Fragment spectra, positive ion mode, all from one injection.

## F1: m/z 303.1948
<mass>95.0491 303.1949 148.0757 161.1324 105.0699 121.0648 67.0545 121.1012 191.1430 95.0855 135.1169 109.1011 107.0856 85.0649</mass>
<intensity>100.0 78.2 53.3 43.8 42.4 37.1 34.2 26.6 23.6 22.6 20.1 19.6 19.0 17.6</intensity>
<assignment>"C6H7O+" "C19H27O3+ precursor" "" "C12H17+" "C8H9+" "C8H9O+" "C5H7+" "C9H13+" "C13H19O+" "C7H11+" "C10H15+" "C8H13+" "C8H11+" "C5H9O+"</assignment>
Interpretation: The ion is C19H27O3+. (p = 0.99). Observed at 8.0 min.

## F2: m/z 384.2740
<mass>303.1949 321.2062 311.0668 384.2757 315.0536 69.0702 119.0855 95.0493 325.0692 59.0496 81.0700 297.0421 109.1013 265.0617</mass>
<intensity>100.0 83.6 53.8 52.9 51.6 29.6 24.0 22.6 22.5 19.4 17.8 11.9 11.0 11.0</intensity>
<assignment>"C19H27O3+ loss of C2H11NO2" "C19H29O4+ loss of C2H9NO" "" "C21H38NO5+ precursor" "" "C5H9+" "C9H11+" "C6H7O+" "" "C3H7O+" "C6H9+" "" "C8H13+" ""</assignment>
Interpretation: The ion is C21H38NO5+. Likely class: Prenol lipids. (p = 0.96). Observed at 8.0 min.

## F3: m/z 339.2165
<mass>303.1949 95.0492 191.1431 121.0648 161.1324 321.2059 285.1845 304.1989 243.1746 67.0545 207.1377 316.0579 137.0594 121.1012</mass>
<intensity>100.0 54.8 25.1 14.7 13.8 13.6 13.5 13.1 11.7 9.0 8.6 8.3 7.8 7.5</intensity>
<assignment>"C19H27O3+ loss of 2 H2O" "C6H7O+" "C13H19O+" "C8H9O+" "C12H17+" "C19H29O4+ loss of H2O" "C19H25O2+ loss of 3 H2O" "" "C17H23O+ loss of C2H8O4" "C5H7+" "C13H19O2+" "" "C8H9O2+" "C9H13+"</assignment>
Interpretation: The ion is C19H31O5+. (p = 1.00). Observed at 8.0 min.

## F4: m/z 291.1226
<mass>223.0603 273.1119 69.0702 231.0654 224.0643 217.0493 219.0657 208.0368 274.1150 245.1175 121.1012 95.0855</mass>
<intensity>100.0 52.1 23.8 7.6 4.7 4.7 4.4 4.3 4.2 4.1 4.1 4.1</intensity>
<assignment>"C11H11O5+ loss of C5H8" "C16H17O4+ loss of H2O" "C5H9+" "C13H11O4+ loss of C3H8O" "" "C12H9O4+ loss of C4H10O" "C12H11O4+ loss of C4H8O" "" "" "C15H17O3+ loss of CH2O2" "C9H13+" "C7H11+"</assignment>
Interpretation: C16H19O5+; most likely C16H18O5 as [M+H]+. No structure assigned. (p = 0.86). Observed at 8.0 min.

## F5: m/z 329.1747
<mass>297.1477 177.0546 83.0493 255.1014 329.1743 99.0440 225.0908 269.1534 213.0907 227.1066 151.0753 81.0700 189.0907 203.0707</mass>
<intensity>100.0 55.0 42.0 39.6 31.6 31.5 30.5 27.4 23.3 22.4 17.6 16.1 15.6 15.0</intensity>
<assignment>"C19H21O3+ loss of CH4O" "C10H9O3+" "C5H7O+" "C16H15O3+ loss of C4H10O" "C20H25O4+ precursor" "C5H7O2+" "C15H13O2+" "C18H21O2+ loss of C2H4O2" "C14H13O2+" "C15H15O2+" "C9H11O2+" "C6H9+" "C12H13O2+" "C12H11O3+"</assignment>
Interpretation: The ion is C20H25O4+. (p = 0.99). Observed at 8.1 min.
Ranked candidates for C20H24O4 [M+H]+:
- C=C(C)C1CCC#CC(O)CC(C)=Cc2cc(C(=O)OC)c(o2)C1 0.08
- C=Cc1cc(O)c2c(c1C(=O)OC)OC(C)(C)C1CCC(C)=CC21 0.07
- COC(=O)C=Cc1cc(O)c2c(c1)OC(C)(C)C1CCC(C)=CC21 0.06
- not listed 0.79

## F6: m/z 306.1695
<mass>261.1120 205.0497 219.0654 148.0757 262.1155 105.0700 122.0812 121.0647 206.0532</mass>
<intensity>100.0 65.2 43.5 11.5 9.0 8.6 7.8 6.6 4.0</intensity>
<assignment>"C15H17O4+ loss of C2H7N" "C11H9O4+" "C12H11O4+ loss of C5H13N" "C9H10NO+" "" "C8H9+" "C4H12NO3+" "C8H9O+" ""</assignment>
Interpretation: The ion is C17H24NO4+. (p = 0.98). Observed at 8.1 min.

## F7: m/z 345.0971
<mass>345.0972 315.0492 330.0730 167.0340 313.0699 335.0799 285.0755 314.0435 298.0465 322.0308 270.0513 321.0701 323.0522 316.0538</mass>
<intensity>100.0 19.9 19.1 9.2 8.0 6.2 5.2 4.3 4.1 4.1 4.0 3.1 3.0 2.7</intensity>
<assignment>"C18H17O7+ precursor" "C16H11O7+ loss of C2H6" "C17H14O7+•" "C8H7O4+" "C17H13O6+ loss of CH4O" "" "C16H13O5+ loss of C2H4O2" "" "C16H10O6+•" "" "C15H10O5+•" "" "" ""</assignment>
Interpretation: C18H17O7+; most likely C18H16O7 as [M+H]+. No structure assigned. (p = 0.95). Observed at 8.1 min.

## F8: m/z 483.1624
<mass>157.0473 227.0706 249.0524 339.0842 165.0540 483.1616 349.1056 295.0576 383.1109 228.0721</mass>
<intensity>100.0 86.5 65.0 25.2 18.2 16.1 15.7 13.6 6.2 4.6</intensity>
<assignment>"C5H10NaO4+" "C14H11O3+" "C14H10NaO3+" "C17H16NaO6+" "C9H9O3+" "C24H28NaO9+ precursor" "" "C15H12NaO5+" "" ""</assignment>
Interpretation: C24H28NaO9+; most likely C24H28O9 as [M+Na]+. No structure assigned. Likely class: Coumarins and derivatives. (p = 0.96). Observed at 8.1 min.

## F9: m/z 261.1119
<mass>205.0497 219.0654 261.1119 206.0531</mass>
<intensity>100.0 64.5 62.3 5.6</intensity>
<assignment>"C11H9O4+ loss of C4H8" "C12H11O4+ loss of C3H6" "C15H17O4+ precursor" ""</assignment>
Interpretation: The ion is C15H17O4+. Likely class: Coumarins and derivatives. (p = 1.00). Observed at 8.1 min.

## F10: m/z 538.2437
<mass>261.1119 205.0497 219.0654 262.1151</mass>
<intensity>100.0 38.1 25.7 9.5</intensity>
<assignment>"C15H17O4+" "C11H9O4+" "C12H11O4+" ""</assignment>
Interpretation: C30H36NO8+; most likely C15H16O4 as [2M+NH4]+. No structure assigned. Likely class: Coumarins and derivatives. Another ion of the same compound would help confirm this. (p = 0.91). Observed at 8.1 min.

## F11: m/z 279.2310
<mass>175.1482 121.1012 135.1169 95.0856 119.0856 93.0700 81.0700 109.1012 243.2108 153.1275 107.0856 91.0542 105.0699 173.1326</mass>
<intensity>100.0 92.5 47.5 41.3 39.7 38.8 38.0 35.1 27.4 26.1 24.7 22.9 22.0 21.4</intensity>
<assignment>"C13H19+" "C9H13+" "C10H15+" "C7H11+" "C9H11+" "C7H9+" "C6H9+" "C8H13+" "C18H27+ loss of 2 H2O" "C10H17O+" "C8H11+" "C7H7+" "C8H9+" ""</assignment>
Interpretation: The ion is C18H31O2+. (p = 1.00). Observed at 8.2 min.

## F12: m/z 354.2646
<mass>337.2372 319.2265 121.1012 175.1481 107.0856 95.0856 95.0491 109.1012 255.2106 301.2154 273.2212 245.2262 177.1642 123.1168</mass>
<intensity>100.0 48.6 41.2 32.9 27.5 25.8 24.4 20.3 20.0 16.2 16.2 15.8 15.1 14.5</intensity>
<assignment>"C20H33O4+ loss of NH3" "C20H31O3+ loss of H2O + NH3" "C9H13+" "C13H19+" "C8H11+" "C7H11+" "C6H7O+" "C8H13+" "C19H27+ loss of CH9NO4" "C20H29O2+ loss of 2 H2O + NH3" "C19H29O+ loss of CH7NO3" "C18H29+" "C13H21+" "C9H15+"</assignment>
Interpretation: C20H36NO4+; most likely C20H32O4 as [M+NH4]+. No structure assigned. Likely class: Prenol lipids. (p = 0.99). Observed at 8.2 min.

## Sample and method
Instrument: Q-Exactive plus
Preparation in this study: Standard mixtures injected at 5 or 25 uL on Q-Exactive Plus; MS1 resolution 17K or 35K; data-dependent MS2 TOP4 or TOP8.
Material: NIH standard mixture
Method: MS1 resolution 17K, TOP8
Dose: concentration level 1
Run type: standard
Dataset: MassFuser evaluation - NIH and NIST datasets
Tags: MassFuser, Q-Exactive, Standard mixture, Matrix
